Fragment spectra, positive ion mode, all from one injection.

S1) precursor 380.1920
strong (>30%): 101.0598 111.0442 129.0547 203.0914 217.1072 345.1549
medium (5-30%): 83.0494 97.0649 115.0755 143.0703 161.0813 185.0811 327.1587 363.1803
Likely formula C16H26O9 ([M+NH4]+, ion C16H30NO9+). It comes off at 6.8 min.
Peak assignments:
345.1549 = C16H25O8+ (loss of H2O + NH3)
217.1072 = C10H17O5+ (loss of C6H13NO4)
203.0914 = C9H15O5+ (loss of C7H15NO4)
185.0811 = C9H13O4+ (loss of C7H17NO5)
161.0813 = C7H13O4+
143.0703 = C7H11O3+
129.0547 = C6H9O3+
115.0755 = C6H11O2+
111.0442 = C6H7O2+
101.0598 = C5H9O2+
97.0649 = C6H9O+
83.0494 = C5H7O+

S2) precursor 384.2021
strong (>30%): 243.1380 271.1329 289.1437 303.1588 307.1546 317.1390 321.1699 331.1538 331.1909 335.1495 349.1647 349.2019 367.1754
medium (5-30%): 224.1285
Composition C19H30NO7+; not identified further. It comes off at 7.1 min.
Peak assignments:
367.1754 = C19H27O7+ (loss of NH3)
349.1647 = C19H25O6+ (loss of H2O + NH3)
335.1495 = C18H23O6+ (loss of CH7NO)
331.1538 = C19H23O5+ (loss of 2 H2O + NH3)
321.1699 = C18H25O5+ (loss of CH5NO2)
317.1390 = C18H21O5+ (loss of CH9NO2)
307.1546 = C17H23O5+ (loss of C2H7NO2)
303.1588 = C18H23O4+ (loss of CH7NO3)
289.1437 = C17H21O4+ (loss of C2H9NO3)
271.1329 = C17H19O3+ (loss of C2H11NO4)
243.1380 = C16H19O2+ (loss of C3H11NO5)
224.1285 = C12H18NO3+ (loss of C7H12O4)

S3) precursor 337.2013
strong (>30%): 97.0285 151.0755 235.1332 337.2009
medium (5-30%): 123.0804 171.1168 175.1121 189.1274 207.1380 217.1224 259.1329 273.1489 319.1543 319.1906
Composition C19H29O5+; not identified further. It comes off at 7.3 min.
Peak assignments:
337.2009 = precursor
319.1906 = C19H27O4+ (loss of H2O)
273.1489 = C17H21O3+ (loss of C2H8O2)
259.1329 = C16H19O3+ (loss of C3H10O2)
235.1332 = C14H19O3+ (loss of C5H10O2)
217.1224 = C14H17O2+ (loss of C5H12O3)
207.1380 = C13H19O2+ (loss of C6H10O3)
189.1274 = C13H17O+ (loss of C6H12O4)
175.1121 = C12H15O+ (loss of C7H14O4)
171.1168 = C13H15+ (loss of C6H14O5)
151.0755 = C9H11O2+ (loss of C10H18O3)
123.0804 = C8H11O+
97.0285 = C5H5O2+

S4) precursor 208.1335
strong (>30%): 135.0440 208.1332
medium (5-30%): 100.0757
Composition C12H18NO2+; not identified further. It comes off at 7.3 min.
Peak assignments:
208.1332 = precursor
135.0440 = C8H7O2+ (loss of C4H11N)
100.0757 = C5H10NO+ (loss of C7H8O)

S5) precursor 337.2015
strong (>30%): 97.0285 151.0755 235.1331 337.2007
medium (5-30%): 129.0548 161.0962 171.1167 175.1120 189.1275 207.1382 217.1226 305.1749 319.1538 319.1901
Composition C19H29O5+; not identified further. It comes off at 7.5 min.
Peak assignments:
337.2007 = precursor
319.1901 = C19H27O4+ (loss of H2O)
305.1749 = C18H25O4+ (loss of CH4O)
235.1331 = C14H19O3+ (loss of C5H10O2)
217.1226 = C14H17O2+ (loss of C5H12O3)
207.1382 = C13H19O2+ (loss of C6H10O3)
189.1275 = C13H17O+ (loss of C6H12O4)
175.1120 = C12H15O+ (loss of C7H14O4)
171.1167 = C13H15+ (loss of C6H14O5)
161.0962 = C11H13O+ (loss of C8H16O4)
151.0755 = C9H11O2+ (loss of C10H18O3)
129.0548 = C6H9O3+
97.0285 = C5H5O2+

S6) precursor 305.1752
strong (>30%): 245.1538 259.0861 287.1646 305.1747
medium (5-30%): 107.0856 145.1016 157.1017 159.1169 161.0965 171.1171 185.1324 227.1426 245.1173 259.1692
Composition C18H25O4+; not identified further. It comes off at 7.7 min.
Peak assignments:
305.1747 = precursor
287.1646 = C18H23O3+ (loss of H2O)
259.1692 = C17H23O2+ (loss of CH2O2)
245.1538 = C16H21O2+ (loss of C2H4O2)
245.1173 = C15H17O3+ (loss of C3H8O)
227.1426 = C16H19O+ (loss of C2H6O3)
185.1324 = C14H17+ (loss of C4H8O4)
171.1171 = C13H15+ (loss of C5H10O4)
161.0965 = C11H13O+ (loss of C7H12O3)
159.1169 = C12H15+ (loss of C6H10O4)
157.1017 = C12H13+ (loss of C6H12O4)
145.1016 = C11H13+ (loss of C7H12O4)
107.0856 = C8H11+ (loss of C10H14O4)
Possible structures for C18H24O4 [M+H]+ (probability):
C=C1CCC(C2CC(=O)OC2=O)C(=O)CCC2C1CC2(C)C, p=0.08
CC1C2OC3(C)CC4(C=CC(=O)C(C)(CCC(=O)O)C24)CC13, p=0.03
other, p=0.89

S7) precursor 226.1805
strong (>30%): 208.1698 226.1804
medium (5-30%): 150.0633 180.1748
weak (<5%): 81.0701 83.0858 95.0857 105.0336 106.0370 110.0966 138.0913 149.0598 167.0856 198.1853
Likely formula C13H23NO2 ([M+H]+, ion C13H24NO2+). It comes off at 7.5 min.
Peak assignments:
226.1804 = precursor
208.1698 = C13H22NO+ (loss of H2O)
198.1853 = C12H24NO+ (loss of CO)
180.1748 = C12H22N+ (loss of CH2O2)
138.0913 = C8H12NO+ (loss of C5H12O)
110.0966 = C7H12N+ (loss of C6H12O2)
105.0336 = C7H5O+ (loss of C6H19NO)
95.0857 = C7H11+ (loss of C6H13NO2)
83.0858 = C6H11+ (loss of C7H13NO2)
81.0701 = C6H9+ (loss of C7H15NO2)

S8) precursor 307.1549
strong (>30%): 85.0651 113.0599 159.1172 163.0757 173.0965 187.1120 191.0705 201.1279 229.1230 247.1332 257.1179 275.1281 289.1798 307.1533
Composition C17H23O5+; not identified further. It comes off at 7.6 min.
Peak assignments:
307.1533 = precursor
275.1281 = C16H19O4+ (loss of CH4O)
257.1179 = C16H17O3+ (loss of CH6O2)
247.1332 = C15H19O3+ (loss of C2H4O2)
229.1230 = C15H17O2+ (loss of C2H6O3)
201.1279 = C14H17O+ (loss of C3H6O4)
191.0705 = C11H11O3+ (loss of C6H12O2)
187.1120 = C13H15O+ (loss of C4H8O4)
173.0965 = C12H13O+ (loss of C5H10O4)
163.0757 = C10H11O2+ (loss of C7H12O3)
159.1172 = C12H15+ (loss of C5H8O5)
113.0599 = C6H9O2+ (loss of C11H14O3)
85.0651 = C5H9O+

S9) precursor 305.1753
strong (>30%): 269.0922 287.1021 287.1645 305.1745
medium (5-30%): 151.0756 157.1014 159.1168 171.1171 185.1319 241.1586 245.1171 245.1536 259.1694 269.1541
Composition C18H25O4+; not identified further. It comes off at 7.5 min.
Peak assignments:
305.1745 = precursor
287.1645 = C18H23O3+ (loss of H2O)
269.1541 = C18H21O2+ (loss of 2 H2O)
259.1694 = C17H23O2+ (loss of CH2O2)
245.1536 = C16H21O2+ (loss of C2H4O2)
245.1171 = C15H17O3+ (loss of C3H8O)
241.1586 = C17H21O+ (loss of CH2O2 + H2O)
185.1319 = C14H17+ (loss of C4H8O4)
171.1171 = C13H15+ (loss of C5H10O4)
159.1168 = C12H15+ (loss of C6H10O4)
157.1014 = C12H13+ (loss of C6H12O4)
151.0756 = C9H11O2+ (loss of C9H14O2)

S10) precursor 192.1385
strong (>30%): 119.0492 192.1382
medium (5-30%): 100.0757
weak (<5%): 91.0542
[M+H]+ of C12H17NO: DEET, CCN(CC)C(=O)c1cccc(C)c1. Likely class: Benzene and substituted derivatives. It comes off at 7.4 min.
Peak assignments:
192.1382 = precursor
119.0492 = C8H7O+ (piece *C(=O)c1cccc(C)c1)
100.0757 = C5H10NO+ (piece *C(=O)N(CC)CC)
91.0542 = C7H7+ (piece *c1cccc(C)c1)
Possible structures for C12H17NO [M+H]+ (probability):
DEET, CCN(CC)C(=O)c1cccc(C)c1, p=0.94
other, p=0.06

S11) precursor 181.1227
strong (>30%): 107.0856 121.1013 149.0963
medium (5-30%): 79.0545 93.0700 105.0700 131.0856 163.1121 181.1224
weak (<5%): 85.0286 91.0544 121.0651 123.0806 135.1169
Composition C11H17O2+; not identified further. It comes off at 7.6 min.
Peak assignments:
181.1224 = precursor
163.1121 = C11H15O+ (loss of H2O)
149.0963 = C10H13O+ (loss of CH4O)
131.0856 = C10H11+ (loss of CH6O2)
123.0806 = C8H11O+ (loss of C3H6O)
121.1013 = C9H13+ (loss of C2H4O2)
107.0856 = C8H11+ (loss of C3H6O2)
105.0700 = C8H9+ (loss of C3H8O2)
93.0700 = C7H9+ (loss of C4H8O2)
85.0286 = C4H5O2+ (loss of C7H12)
79.0545 = C6H7+ (loss of C5H10O2)

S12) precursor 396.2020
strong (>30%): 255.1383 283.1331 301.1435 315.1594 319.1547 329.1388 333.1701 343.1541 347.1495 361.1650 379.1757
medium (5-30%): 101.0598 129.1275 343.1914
Likely formula C20H26O7 ([M+NH4]+, ion C20H30NO7+). It comes off at 7.1 min.
Peak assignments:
379.1757 = C20H27O7+ (loss of NH3)
361.1650 = C20H25O6+ (loss of H2O + NH3)
347.1495 = C19H23O6+ (loss of CH7NO)
343.1541 = C20H23O5+ (loss of 2 H2O + NH3)
333.1701 = C19H25O5+ (loss of CH5NO2)
329.1388 = C19H21O5+ (loss of CH9NO2)
319.1547 = C18H23O5+ (loss of C2H7NO2)
315.1594 = C19H23O4+ (loss of CH7NO3)
301.1435 = C18H21O4+ (loss of C2H9NO3)
283.1331 = C18H19O3+ (loss of C2H11NO4)
255.1383 = C17H19O2+ (loss of C3H11NO5)
129.1275 = C8H17O+
101.0598 = C5H9O2+

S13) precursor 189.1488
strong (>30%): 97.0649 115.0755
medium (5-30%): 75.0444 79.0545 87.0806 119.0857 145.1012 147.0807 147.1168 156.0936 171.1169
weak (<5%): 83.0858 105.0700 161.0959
Likely formula C10H20O3 ([M+H]+, ion C10H21O3+). It comes off at 7.2 min.
Peak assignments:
119.0857 = C9H11+ (loss of CH10O3)
115.0755 = C6H11O2+ (loss of C4H10O)
105.0700 = C8H9+ (loss of C2H12O3)
97.0649 = C6H9O+ (loss of C4H12O2)
87.0806 = C5H11O+ (loss of C5H10O2)
83.0858 = C6H11+ (loss of C4H10O3)
79.0545 = C6H7+ (loss of C4H14O3)
75.0444 = C3H7O2+ (loss of C7H14O)

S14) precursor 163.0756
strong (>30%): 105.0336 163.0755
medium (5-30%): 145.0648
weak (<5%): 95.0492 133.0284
Composition C10H11O2+; not identified further. It comes off at 7.5 min.
Peak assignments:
163.0755 = precursor
145.0648 = C10H9O+ (loss of H2O)
105.0336 = C7H5O+ (loss of C3H6O)

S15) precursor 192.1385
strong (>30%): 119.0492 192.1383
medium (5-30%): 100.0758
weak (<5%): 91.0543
[M+H]+ of C12H17NO: DEET, CCN(CC)C(=O)c1cccc(C)c1. It comes off at 7.5 min.
Peak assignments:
192.1383 = precursor
119.0492 = C8H7O+ (piece *C(=O)c1cccc(C)c1)
100.0758 = C5H10NO+ (piece *C(=O)N(CC)CC)
91.0543 = C7H7+ (piece *c1cccc(C)c1)
Possible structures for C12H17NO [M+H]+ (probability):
DEET, CCN(CC)C(=O)c1cccc(C)c1, p=0.94
other, p=0.06

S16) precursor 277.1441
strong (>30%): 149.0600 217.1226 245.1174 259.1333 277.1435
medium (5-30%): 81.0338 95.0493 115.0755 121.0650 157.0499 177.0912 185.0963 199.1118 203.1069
Composition C16H21O4+; not identified further. It comes off at 7.6 min.
Peak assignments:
277.1435 = precursor
259.1333 = C16H19O3+ (loss of H2O)
245.1174 = C15H17O3+ (loss of CH4O)
217.1226 = C14H17O2+ (loss of C2H4O2)
203.1069 = C13H15O2+ (loss of C3H6O2)
199.1118 = C14H15O+ (loss of C2H6O3)
185.0963 = C13H13O+ (loss of C3H8O3)
177.0912 = C11H13O2+ (loss of C5H8O2)
157.0499 = C7H9O4+ (loss of C9H12)
149.0600 = C9H9O2+ (loss of C7H12O2)
121.0650 = C8H9O+ (loss of C8H12O3)
115.0755 = C6H11O2+ (loss of C10H10O2)
95.0493 = C6H7O+ (loss of C10H14O3)
81.0338 = C5H5O+ (loss of C11H16O3)

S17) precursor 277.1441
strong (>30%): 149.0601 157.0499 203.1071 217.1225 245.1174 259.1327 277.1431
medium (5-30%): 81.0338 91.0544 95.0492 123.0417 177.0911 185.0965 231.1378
Composition C16H21O4+; not identified further. It comes off at 7.7 min.
Peak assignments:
277.1431 = precursor
259.1327 = C16H19O3+ (loss of H2O)
245.1174 = C15H17O3+ (loss of CH4O)
231.1378 = C15H19O2+ (loss of CH2O2)
217.1225 = C14H17O2+ (loss of C2H4O2)
203.1071 = C13H15O2+ (loss of C3H6O2)
185.0965 = C13H13O+ (loss of C3H8O3)
177.0911 = C11H13O2+ (loss of C5H8O2)
157.0499 = C7H9O4+ (loss of C9H12)
149.0601 = C9H9O2+ (loss of C7H12O2)
95.0492 = C6H7O+ (loss of C10H14O3)
91.0544 = C7H7+ (loss of C9H14O4)
81.0338 = C5H5O+ (loss of C11H16O3)

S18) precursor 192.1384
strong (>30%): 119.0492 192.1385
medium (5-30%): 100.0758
Composition C12H18NO+; not identified further. It comes off at 7.2 min.
Peak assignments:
192.1385 = precursor
119.0492 = C8H7O+ (loss of C4H11N)
100.0758 = C5H10NO+ (loss of C7H8)

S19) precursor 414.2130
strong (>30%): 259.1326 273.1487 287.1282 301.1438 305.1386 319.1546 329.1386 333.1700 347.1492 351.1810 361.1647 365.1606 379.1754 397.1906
Composition C20H32NO8+; not identified further. It comes off at 7.0 min.
Peak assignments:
379.1754 = C20H27O7+ (loss of H2O + NH3)
365.1606 = C19H25O7+ (loss of CH7NO)
361.1647 = C20H25O6+ (loss of 2 H2O + NH3)
351.1810 = C19H27O6+ (loss of CH5NO2)
347.1492 = C19H23O6+ (loss of CH9NO2)
333.1700 = C19H25O5+ (loss of CH7NO3)
329.1386 = C19H21O5+ (loss of CH11NO3)
319.1546 = C18H23O5+ (loss of C2H9NO3)
305.1386 = C17H21O5+ (loss of C3H11NO3)
301.1438 = C18H21O4+ (loss of C2H11NO4)
287.1282 = C17H19O4+ (loss of C3H13NO4)
273.1487 = C17H21O3+ (loss of C3H11NO5)

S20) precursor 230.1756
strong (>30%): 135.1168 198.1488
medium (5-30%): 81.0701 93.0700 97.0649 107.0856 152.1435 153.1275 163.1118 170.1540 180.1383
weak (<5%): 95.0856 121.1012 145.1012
Likely formula C12H23NO3 ([M+H]+, ion C12H24NO3+). It comes off at 7.4 min.
Peak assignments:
198.1488 = C11H20NO2+ (loss of CH4O)
180.1383 = C11H18NO+ (loss of CH6O2)
170.1540 = C10H20NO+ (loss of C2H4O2)
163.1118 = C11H15O+ (loss of CH9NO2)
153.1275 = C10H17O+ (loss of C2H7NO2)
152.1435 = C10H18N+ (loss of C2H6O3)
135.1168 = C10H15+ (loss of C2H9NO3)
107.0856 = C8H11+ (loss of C4H13NO3)
97.0649 = C6H9O+ (loss of C6H15NO2)
95.0856 = C7H11+ (loss of C5H13NO3)
93.0700 = C7H9+ (loss of C5H15NO3)
81.0701 = C6H9+ (loss of C6H15NO3)

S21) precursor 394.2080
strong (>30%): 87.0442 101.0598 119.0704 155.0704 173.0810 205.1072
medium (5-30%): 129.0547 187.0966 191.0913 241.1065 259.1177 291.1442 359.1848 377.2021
Likely formula C17H28O9 ([M+NH4]+, ion C17H32NO9+). It comes off at 7.5 min.
Peak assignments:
291.1442 = C13H23O7+ (loss of C4H9NO2)
259.1177 = C12H19O6+ (loss of C5H13NO3)
205.1072 = C9H17O5+ (loss of C8H15NO4)
191.0913 = C8H15O5+
187.0966 = C9H15O4+
173.0810 = C8H13O4+
155.0704 = C8H11O3+
129.0547 = C6H9O3+
119.0704 = C5H11O3+
101.0598 = C5H9O2+
87.0442 = C4H7O2+

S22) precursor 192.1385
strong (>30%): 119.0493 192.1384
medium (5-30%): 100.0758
Composition C12H18NO+; not identified further. Likely class: Benzene and substituted derivatives. It comes off at 7.0 min.
Peak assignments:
192.1384 = precursor
119.0493 = C8H7O+ (loss of C4H11N)
100.0758 = C5H10NO+ (loss of C7H8)

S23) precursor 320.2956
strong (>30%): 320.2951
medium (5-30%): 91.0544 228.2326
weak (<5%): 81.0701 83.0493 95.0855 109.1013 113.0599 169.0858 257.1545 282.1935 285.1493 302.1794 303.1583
Composition C21H38NO+; not identified further. It comes off at 7.6 min.
Peak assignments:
320.2951 = precursor
228.2326 = C14H30NO+ (loss of C7H8)
91.0544 = C7H7+
81.0701 = C6H9+
Possible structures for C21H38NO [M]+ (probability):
benzyl-(2-hydroxydodecyl)-dimethylazanium, CCCCCCCCCCC(O)C[N+](C)(C)Cc1ccccc1, p=0.18
benzyl-(12-hydroxydodecyl)-dimethylazanium, C[N+](C)(CCCCCCCCCCCCO)Cc1ccccc1, p=0.12
benzyl-(11-hydroxydodecyl)-dimethylazanium, CC(O)CCCCCCCCCC[N+](C)(C)Cc1ccccc1, p=0.05
other, p=0.65

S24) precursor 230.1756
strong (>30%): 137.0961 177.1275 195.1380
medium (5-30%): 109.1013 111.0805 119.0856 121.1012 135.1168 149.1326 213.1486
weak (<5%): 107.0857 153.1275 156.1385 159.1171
Likely formula C12H20O3 ([M+NH4]+, ion C12H24NO3+). It comes off at 6.8 min.
Peak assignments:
213.1486 = C12H21O3+ (loss of NH3)
195.1380 = C12H19O2+ (loss of H2O + NH3)
177.1275 = C12H17O+ (loss of 2 H2O + NH3)
159.1171 = C12H15+ (loss of H9NO3)
153.1275 = C10H17O+ (loss of C2H7NO2)
149.1326 = C11H17+ (loss of CH7NO3)
137.0961 = C9H13O+ (loss of C3H11NO2)
135.1168 = C10H15+ (loss of C2H9NO3)
121.1012 = C9H13+ (loss of C3H11NO3)
119.0856 = C9H11+ (loss of C3H13NO3)
111.0805 = C7H11O+ (loss of C5H13NO2)
109.1013 = C8H13+ (loss of C4H11NO3)
107.0857 = C8H11+ (loss of C4H13NO3)

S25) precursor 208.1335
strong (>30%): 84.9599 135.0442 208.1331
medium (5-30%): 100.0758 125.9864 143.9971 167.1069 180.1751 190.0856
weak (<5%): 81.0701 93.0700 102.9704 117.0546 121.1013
Composition C12H18NO2+; not identified further. It comes off at 7.4 min.
Peak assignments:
208.1331 = precursor
167.1069 = C10H15O2+ (loss of C2H3N)
135.0442 = C8H7O2+ (loss of C4H11N)
121.1013 = C9H13+ (loss of C3H5NO2)
100.0758 = C5H10NO+ (loss of C7H8O)
93.0700 = C7H9+ (loss of C5H9NO2)
81.0701 = C6H9+ (loss of C6H9NO2)

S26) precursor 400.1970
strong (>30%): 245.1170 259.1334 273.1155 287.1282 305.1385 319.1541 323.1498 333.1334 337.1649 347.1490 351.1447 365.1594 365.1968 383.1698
Likely formula C19H26O8 ([M+NH4]+, ion C19H30NO8+). It comes off at 6.8 min.
Peak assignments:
383.1698 = C19H27O8+ (loss of NH3)
365.1594 = C19H25O7+ (loss of H2O + NH3)
351.1447 = C18H23O7+ (loss of CH7NO)
347.1490 = C19H23O6+ (loss of 2 H2O + NH3)
337.1649 = C18H25O6+ (loss of CH5NO2)
333.1334 = C18H21O6+ (loss of CH9NO2)
323.1498 = C17H23O6+ (loss of C2H7NO2)
319.1541 = C18H23O5+ (loss of CH7NO3)
305.1385 = C17H21O5+ (loss of C2H9NO3)
287.1282 = C17H19O4+ (loss of C2H11NO4)
259.1334 = C16H19O3+ (loss of C3H11NO5)

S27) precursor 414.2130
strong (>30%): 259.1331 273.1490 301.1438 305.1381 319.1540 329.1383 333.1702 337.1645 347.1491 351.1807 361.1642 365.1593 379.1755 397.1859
Likely formula C20H28O8 ([M+NH4]+, ion C20H32NO8+). It comes off at 7.5 min.
Peak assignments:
397.1859 = C20H29O8+ (loss of NH3)
379.1755 = C20H27O7+ (loss of H2O + NH3)
365.1593 = C19H25O7+ (loss of CH7NO)
361.1642 = C20H25O6+ (loss of 2 H2O + NH3)
351.1807 = C19H27O6+ (loss of CH5NO2)
347.1491 = C19H23O6+ (loss of CH9NO2)
337.1645 = C18H25O6+ (loss of C2H7NO2)
333.1702 = C19H25O5+ (loss of CH7NO3)
329.1383 = C19H21O5+ (loss of CH11NO3)
319.1540 = C18H23O5+ (loss of C2H9NO3)
305.1381 = C17H21O5+ (loss of C3H11NO3)
301.1438 = C18H21O4+ (loss of C2H11NO4)
273.1490 = C17H21O3+ (loss of C3H11NO5)

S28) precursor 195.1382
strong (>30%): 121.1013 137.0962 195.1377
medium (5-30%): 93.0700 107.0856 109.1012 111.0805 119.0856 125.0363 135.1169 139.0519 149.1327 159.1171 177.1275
Composition C12H19O2+; not identified further. It comes off at 6.8 min.
Peak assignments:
195.1377 = precursor
177.1275 = C12H17O+ (loss of H2O)
159.1171 = C12H15+ (loss of 2 H2O)
149.1327 = C11H17+ (loss of CH2O2)
137.0962 = C9H13O+ (loss of C3H6O)
135.1169 = C10H15+ (loss of C2H4O2)
121.1013 = C9H13+ (loss of C3H6O2)
119.0856 = C9H11+ (loss of C3H8O2)
111.0805 = C7H11O+ (loss of C5H8O)
109.1012 = C8H13+ (loss of C4H6O2)
107.0856 = C8H11+ (loss of C4H8O2)
93.0700 = C7H9+ (loss of C5H10O2)

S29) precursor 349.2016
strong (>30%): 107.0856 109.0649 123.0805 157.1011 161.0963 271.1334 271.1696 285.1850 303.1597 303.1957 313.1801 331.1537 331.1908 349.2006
Likely formula C20H28O5 ([M+H]+, ion C20H29O5+). It comes off at 7.7 min.
Peak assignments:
349.2006 = precursor
331.1908 = C20H27O4+ (loss of H2O)
313.1801 = C20H25O3+ (loss of 2 H2O)
303.1957 = C19H27O3+ (loss of CH2O2)
303.1597 = C18H23O4+ (loss of C2H6O)
285.1850 = C19H25O2+ (loss of CH2O2 + H2O)
271.1696 = C18H23O2+ (loss of C2H6O3)
271.1334 = C17H19O3+ (loss of C3H10O2)
161.0963 = C11H13O+ (loss of C9H16O4)
157.1011 = C12H13+ (loss of C8H16O5)
123.0805 = C8H11O+
109.0649 = C7H9O+
107.0856 = C8H11+

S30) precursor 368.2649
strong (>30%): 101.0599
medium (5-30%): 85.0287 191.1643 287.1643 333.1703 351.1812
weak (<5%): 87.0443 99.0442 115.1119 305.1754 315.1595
Likely formula C17H34O7 ([M+NH4]+, ion C17H38NO7+). It comes off at 7.1 min.
Peak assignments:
191.1643 = C10H23O3+ (loss of C7H15NO4)
115.1119 = C7H15O+
101.0599 = C5H9O2+
87.0443 = C4H7O2+
85.0287 = C4H5O2+

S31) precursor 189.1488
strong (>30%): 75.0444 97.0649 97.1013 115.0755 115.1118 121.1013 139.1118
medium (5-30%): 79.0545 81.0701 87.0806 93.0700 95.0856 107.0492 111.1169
Composition C10H21O3+; not identified further. It comes off at 7.3 min.
Peak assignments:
139.1118 = C9H15O+ (loss of CH6O2)
121.1013 = C9H13+ (loss of CH8O3)
115.1118 = C7H15O+ (loss of C3H6O2)
115.0755 = C6H11O2+ (loss of C4H10O)
111.1169 = C8H15+ (loss of C2H6O3)
97.1013 = C7H13+ (loss of C3H8O3)
97.0649 = C6H9O+ (loss of C4H12O2)
95.0856 = C7H11+ (loss of C3H10O3)
93.0700 = C7H9+ (loss of C3H12O3)
87.0806 = C5H11O+ (loss of C5H10O2)
81.0701 = C6H9+ (loss of C4H12O3)
79.0545 = C6H7+ (loss of C4H14O3)
75.0444 = C3H7O2+ (loss of C7H14O)

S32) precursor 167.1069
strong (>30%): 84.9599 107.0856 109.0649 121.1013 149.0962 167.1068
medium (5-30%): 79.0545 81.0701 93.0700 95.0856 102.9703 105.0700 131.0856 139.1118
Composition C10H15O2+; not identified further. It comes off at 7.6 min.
Peak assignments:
167.1068 = precursor
149.0962 = C10H13O+ (loss of H2O)
139.1118 = C9H15O+ (loss of CO)
131.0856 = C10H11+ (loss of 2 H2O)
121.1013 = C9H13+ (loss of CH2O2)
109.0649 = C7H9O+ (loss of C3H6O)
107.0856 = C8H11+ (loss of C2H4O2)
105.0700 = C8H9+ (loss of C2H6O2)
95.0856 = C7H11+ (loss of C3H4O2)
93.0700 = C7H9+ (loss of C3H6O2)
81.0701 = C6H9+ (loss of C4H6O2)
79.0545 = C6H7+ (loss of C4H8O2)

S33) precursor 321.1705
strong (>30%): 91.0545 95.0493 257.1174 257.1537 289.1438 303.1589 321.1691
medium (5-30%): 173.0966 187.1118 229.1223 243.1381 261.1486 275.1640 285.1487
Composition C18H25O5+; not identified further. It comes off at 7.6 min.
Peak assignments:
321.1691 = precursor
303.1589 = C18H23O4+ (loss of H2O)
289.1438 = C17H21O4+ (loss of CH4O)
285.1487 = C18H21O3+ (loss of 2 H2O)
275.1640 = C17H23O3+ (loss of CH2O2)
261.1486 = C16H21O3+ (loss of C2H4O2)
257.1537 = C17H21O2+ (loss of CH2O2 + H2O)
257.1174 = C16H17O3+ (loss of C2H8O2)
243.1381 = C16H19O2+ (loss of C2H6O3)
229.1223 = C15H17O2+ (loss of C3H8O3)
187.1118 = C13H15O+ (loss of C5H10O4)
173.0966 = C12H13O+ (loss of C6H12O4)
95.0493 = C6H7O+
91.0545 = C7H7+

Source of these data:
Source given for the study: environmental samples
Mass spectrometer: Q Exactive
Preparation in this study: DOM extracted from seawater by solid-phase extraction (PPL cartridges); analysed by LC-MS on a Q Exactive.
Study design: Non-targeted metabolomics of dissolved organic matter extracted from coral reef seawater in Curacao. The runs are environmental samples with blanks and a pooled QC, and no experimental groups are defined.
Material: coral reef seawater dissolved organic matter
Setting: coral reef
Extract: solid-phase extraction (PPL)
Method: Q Exactive LC-MS
Data set: DOM - Curacao Coral Reef
Repository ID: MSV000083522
